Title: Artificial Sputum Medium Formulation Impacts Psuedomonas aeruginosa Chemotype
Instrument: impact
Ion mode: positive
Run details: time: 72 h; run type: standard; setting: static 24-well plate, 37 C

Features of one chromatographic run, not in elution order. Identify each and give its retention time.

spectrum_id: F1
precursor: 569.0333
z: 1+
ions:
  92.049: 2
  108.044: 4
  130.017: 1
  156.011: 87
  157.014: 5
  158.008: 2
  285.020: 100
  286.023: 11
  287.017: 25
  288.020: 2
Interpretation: Composition C20H19Cl2N8O4S2+; not identified further. Class: Benzene and substituted derivatives. (p = 1.00). Elutes at 3.21 min.

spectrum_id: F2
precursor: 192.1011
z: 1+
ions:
  106.065: 15  # C7H8N+
  107.050: 15  # C7H7O+
  108.080: 26  # C7H10N+
  112.088: 6
  113.021: 8
  120.084: 8
  133.065: 5  # C9H9O+
  134.061: 19  # C8H8NO+
  135.043: 26  # C8H7O2+
  142.950: 5
  149.084: 24
  150.092: 59  # C9H12NO+
  151.039: 5
  160.922: 8
  174.026: 6
  182.077: 6
  192.103: 100  # C11H14NO2+ (precursor)
Interpretation: Composition C11H14NO2+; not identified further. Class: Pyridines and derivatives. (p = 1.00). Elutes at 3.07 min.

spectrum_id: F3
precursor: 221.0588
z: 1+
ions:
  98.973: 6  # C3ClN2+
  101.023: 9
  101.949: 7
  102.968: 6
  103.000: 5
  107.061: 48  # C6H7N2+
  108.067: 65
  109.072: 6
  145.007: 16
  145.990: 7
  159.080: 5
  161.000: 6
  169.061: 6
  170.072: 6  # C10H8N3+
  179.059: 5
  185.082: 49  # C10H9N4+
  186.090: 100
  187.090: 12
Interpretation: Ion C10H10ClN4+, likely [M+H]+ of C10H9ClN4; structure open. (p = 0.93). Elutes at 1.95 min.
Ranked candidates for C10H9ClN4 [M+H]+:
  4-N-(6-chloropyridazin-3-yl)benzene-1,4-diamine, Nc1ccc(Nc2ccc(Cl)nn2)cc1 0.29
  4-N-(5-chloropyrimidin-2-yl)benzene-1,4-diamine, Nc1ccc(Nc2ncc(Cl)cn2)cc1 0.04
  Nc1ccc(Nc2nccc(Cl)n2)cc1 (in silico) 0.03
  not listed 0.64

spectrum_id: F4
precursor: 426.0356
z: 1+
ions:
  92.047: 5
  108.044: 4  # C6H6NO+
  116.027: 2
  133.054: 1
  136.073: 2
  138.971: 1
  141.026: 1
  149.028: 1
  149.046: 1
  156.011: 100  # C6H6NO2S+
  156.082: 11  # C11H10N+
  156.911: 1
  157.016: 8
  158.008: 3
  166.067: 1
  175.020: 1
  183.092: 4
  187.074: 1
  208.005: 1
  226.010: 1
  247.054: 20  # C12H11N2O2S+
  248.054: 2
  262.980: 2
  263.049: 2
  269.970: 1
  294.096: 1
  311.014: 16  # C12H11N2O4S2+
  312.022: 4
  313.016: 2
  324.910: 1
  326.009: 1
  330.032: 1
  365.245: 1
  426.034: 1  # C15H16N5O4S3+ (precursor)
Interpretation: Ion C15H16N5O4S3+, likely [M+H]+ of C15H15N5O4S3; structure open. Class: Benzene and substituted derivatives. (p = 0.94). Elutes at 4.05 min.
Ranked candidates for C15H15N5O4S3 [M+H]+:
  Cc1nnc(NS(=O)(=O)c2ccc(NS(=O)(=O)c3ccc(N)cc3)cc2)s1 (in silico) 0.22
  not listed 0.78

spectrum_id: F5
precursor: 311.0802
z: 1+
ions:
  65.037: 2
  80.014: 1
  92.049: 27  # C6H6N+
  93.054: 4
  95.952: 1
  98.048: 1
  98.975: 1
  101.059: 2
  108.044: 32  # C6H6NO+
  109.049: 2
  111.059: 1
  125.057: 4
  126.055: 1
  127.050: 7  # C5H7N2O2+
  140.047: 1
  141.002: 1
  141.054: 5  # C7H9O3+
  151.072: 1
  154.061: 14  # C6H8N3O2+
  155.069: 9
  156.012: 50  # C6H6NO2S+
  156.077: 100  # C6H10N3O2+
  157.080: 6
  158.008: 2
  158.076: 1
  160.059: 1
  170.054: 1
  173.058: 10
  174.065: 1
  215.094: 1
  218.023: 14  # C6H8N3O4S+
  230.083: 8
  231.090: 2
  245.103: 17  # C12H13N4O2+
  246.105: 2
  311.080: 27  # C12H15N4O4S+ (precursor)
Interpretation: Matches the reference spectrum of Sulfadimethoxine. Formula C12H14N4O4S, ion [M+H]+, structure COc1cc(NS(=O)(=O)c2ccc(N)cc2)nc(OC)n1. Could also be Sulfadoxine (COc1ncnc(NS(=O)(=O)c2ccc(N)cc2)c1OC). Compound class: Benzenoids / Benzene and substituted derivatives. Elutes at 3.91 min.

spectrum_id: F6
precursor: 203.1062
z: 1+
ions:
  65.035: 6
  91.056: 5
  100.973: 11
  102.967: 6
  104.045: 5
  104.066: 6
  105.068: 17
  116.058: 6
  117.068: 8
  118.061: 5
  121.065: 18  # C8H9O+
  128.086: 6
  131.047: 17
  132.097: 6
  133.062: 5
  133.101: 5  # C10H13+
  134.066: 5
  145.065: 18  # C10H9O+
  146.072: 46
  147.074: 9
  155.069: 10
  157.105: 5
  159.081: 8  # C11H11O+
  160.092: 5
  161.097: 100  # C11H13O+
  162.103: 25
  167.091: 5
  170.071: 6
  174.067: 5
  175.112: 5  # C12H15O+
Interpretation: Ion C13H15O2+, likely [M+H]+ of C13H14O2; structure open. (p = 0.91). Elutes at 7.03 min.
